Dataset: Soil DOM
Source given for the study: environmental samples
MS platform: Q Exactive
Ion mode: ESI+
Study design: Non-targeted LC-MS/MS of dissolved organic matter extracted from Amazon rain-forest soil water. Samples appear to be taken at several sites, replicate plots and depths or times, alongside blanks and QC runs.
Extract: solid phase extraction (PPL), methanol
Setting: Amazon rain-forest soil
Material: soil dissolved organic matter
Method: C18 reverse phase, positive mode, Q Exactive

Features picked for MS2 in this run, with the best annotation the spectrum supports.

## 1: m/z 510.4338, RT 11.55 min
pk 83.085 3
pk 85.101 20 <C6H13+>
pk 89.059 100
pk 91.910 3
pk 97.101 3
pk 107.070 2
pk 133.085 45
pk 177.111 14
pk 211.241 2
pk 249.861 2
pk 283.174 14 <C12H27O7+>
pk 299.294 4
pk 367.714 2
pk 493.409 18 <C27H57O7+ (loss of NH3)>
Annotation: C27H60NO7+; most likely C27H56O7 as [M+NH4]+. No structure assigned.
Structure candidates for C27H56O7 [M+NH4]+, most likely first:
0.50 CCCCCCCCCCCCCCCOCCOCCOCCOCCOCCOCCO
0.50 other

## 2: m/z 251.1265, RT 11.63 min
pk 131.085 2
pk 149.095 2
pk 159.080 17 <C11H11O+ (loss of C3H8O3)>
pk 173.095 3
pk 177.090 31 <C11H13O2+ (loss of C3H6O2)>
pk 191.106 3
pk 193.085 2
pk 201.090 3
pk 209.116 100 <C12H17O3+ (loss of C2H2O)>
pk 219.101 3
pk 251.126 10 <precursor>
Annotation: The ion is C14H19O4+.

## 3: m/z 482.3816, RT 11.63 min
pk 131.085 3
pk 149.096 6 <C10H13O+>
pk 153.054 3
pk 159.080 32 <C11H11O+>
pk 163.075 3
pk 163.111 2
pk 165.054 2
pk 173.095 6 <C12H13O+>
pk 177.090 100 <C11H13O2+>
pk 191.106 15 <C12H15O2+>
pk 201.090 13 <C13H13O2+>
pk 205.085 2
pk 219.101 27 <C13H15O3+>
pk 237.111 15 <C13H17O4+>
pk 251.126 6 <C14H19O4+>
pk 252.134 24 <C14H20O4+•>
pk 279.194 4 <C17H27O3+>
pk 296.184 17 <C16H26NO4+>
Annotation: The ion is best explained as C28H52NO5+.

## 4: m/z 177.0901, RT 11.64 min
pk 131.085 13 <C10H11+ (loss of CH2O2)>
pk 159.080 52 <C11H11O+ (loss of H2O)>
pk 177.090 100 <precursor>
Annotation: The ion is C11H13O2+.

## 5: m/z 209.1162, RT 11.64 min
pk 86.989 1
pk 135.080 1 <C9H11O+ (loss of C3H6O2)>
pk 147.807 1
pk 149.096 1 <C10H13O+ (loss of C2H4O2)>
pk 150.066 3
pk 164.038 5
pk 179.070 2 <C10H11O3+ (loss of C2H6)>
pk 193.085 12 <C11H13O3+ (loss of CH4)>
pk 194.093 1
pk 209.116 100 <precursor>
Annotation: C12H17O3+; most likely C12H16O3 as [M+H]+. No structure assigned.
Structure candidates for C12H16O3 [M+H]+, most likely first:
0.29 alpha-Asarone, CC=Cc1cc(OC)c(OC)cc1OC
0.11 gamma-Asarone, C=CCc1cc(OC)c(OC)cc1OC
0.07 Isoelemicin, CC=Cc1cc(OC)c(OC)c(OC)c1
0.53 other

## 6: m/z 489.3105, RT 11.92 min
pk 265.061 49 <C13H14O4P+>
pk 321.123 57 <C17H22O4P+>
pk 377.186 100 <C21H30O4P+>
pk 433.248 34 <C25H38O4P+ (loss of C4H8)>
pk 489.310 5 <precursor>
Annotation: C29H46O4P+; most likely C29H45O4P as [M+H]+. No structure assigned.
Structure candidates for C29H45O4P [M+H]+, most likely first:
0.30 bis(2,4-ditert-butylphenyl) methyl phosphate, COP(=O)(Oc1ccc(C(C)(C)C)cc1C(C)(C)C)Oc1ccc(C(C)(C)C)cc1C(C)(C)C
0.08 Cc1cc(C(C)(C)C)c(OP(=O)(O)Oc2ccc(C(C)(C)C)cc2C(C)(C)C)c(C(C)(C)C)c1 (in silico)
0.62 other

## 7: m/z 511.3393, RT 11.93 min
pk 211.111 6 <C15H15O+>
pk 255.064 6 <C15H11O4+>
pk 283.131 7 <C18H19O3+>
pk 287.092 6
pk 287.160 8
pk 297.182 6
pk 311.126 6 <C19H19O4+>
pk 313.142 8 <C19H21O4+>
pk 327.194 11 <C21H27O3+>
pk 339.194 6 <C22H27O3+>
pk 343.153 20 <C20H23O5+>
pk 369.204 13 <C23H29O4+>
pk 395.257 22 <C26H35O3+>
pk 399.215 41 <C24H31O5+>
pk 423.251 5 <C27H35O4+ (loss of C5H12O)>
pk 425.267 100 <C27H37O4+ (loss of C5H10O)>
pk 455.277 52 <C28H39O5+ (loss of C4H8)>
pk 511.338 11 <precursor>
Annotation: The ion is C32H47O5+.

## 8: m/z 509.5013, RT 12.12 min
pk 91.913 2
pk 225.230 3
pk 226.216 14 <C14H28NO+>
pk 253.262 32 <C16H33N2+>
pk 254.247 96 <C16H32NO+>
pk 271.273 23 <C16H35N2O+>
pk 281.293 23 <C18H37N2+>
pk 282.278 100 <C18H36NO+>
pk 299.305 20 <C18H39N2O+>
pk 310.309 10 <C20H40NO+>
pk 509.501 16 <precursor>
Annotation: C32H65N2O2+; most likely C32H64N2O2 as [M+H]+. No structure assigned.
Structure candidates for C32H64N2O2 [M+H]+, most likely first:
0.50 N-[2-(tetradecanoylamino)ethyl]hexadecanamide, CCCCCCCCCCCCCCCC(=O)NCCNC(=O)CCCCCCCCCCCCC
0.50 other

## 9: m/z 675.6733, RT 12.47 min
pk 81.070 18 <C6H9+>
pk 83.085 28 <C6H11+>
pk 95.085 17 <C7H11+>
pk 97.101 30 <C7H13+>
pk 100.075 7 <C5H10NO+>
pk 107.085 6 <C8H11+>
pk 109.101 15 <C8H13+>
pk 111.080 8 <C7H11O+>
pk 111.116 13 <C8H15+>
pk 114.091 9 <C6H12NO+>
pk 121.101 14 <C9H13+>
pk 123.116 7 <C9H15+>
pk 135.116 15 <C10H15+>
pk 149.132 10 <C11H17+>
pk 163.148 7 <C12H19+>
pk 303.302 18
pk 321.314 30 <C22H41O+>
pk 338.340 100 <C22H44NO+>
Annotation: The ion is C44H87N2O2+.

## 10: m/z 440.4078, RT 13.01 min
pk 81.070 6 <C6H9+>
pk 83.085 3
pk 95.085 2
pk 107.085 6 <C8H11+>
pk 121.101 2
pk 124.111 2
pk 163.147 14 <C12H19+>
pk 173.132 2
pk 180.174 25 <C12H22N+>
pk 181.158 3
pk 208.169 5 <C13H22NO+>
pk 226.179 100 <C13H24NO2+>
pk 245.174 5
Annotation: Level 4: C27H53NO3 | [M+H]+.

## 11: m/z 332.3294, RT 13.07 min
pk 80.948 2
pk 91.054 40 <C7H7+>
pk 240.268 26 <C16H34N+ (loss of C7H8)>
pk 332.330 100 <precursor>
Annotation: Benzyl-dimethyl-tetradecylammonium, CCCCCCCCCCCCCC[N+](C)(C)Cc1ccccc1 or a close isomer (C23H42N, [M]+).
Structure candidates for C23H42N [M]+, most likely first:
0.99 Benzyl-dimethyl-tetradecylammonium, CCCCCCCCCCCCCC[N+](C)(C)Cc1ccccc1
0.01 other

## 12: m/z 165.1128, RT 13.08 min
pk 83.060 58 <C4H7N2+ (loss of C4H6N2)>
pk 107.060 22 <C6H7N2+ (loss of C2H6N2)>
pk 123.091 2
pk 124.086 20 <C6H10N3+ (loss of C2H3N)>
pk 148.086 69 <C8H10N3+ (loss of NH3)>
pk 165.113 100 <precursor>
Annotation: The ion is C8H13N4+.
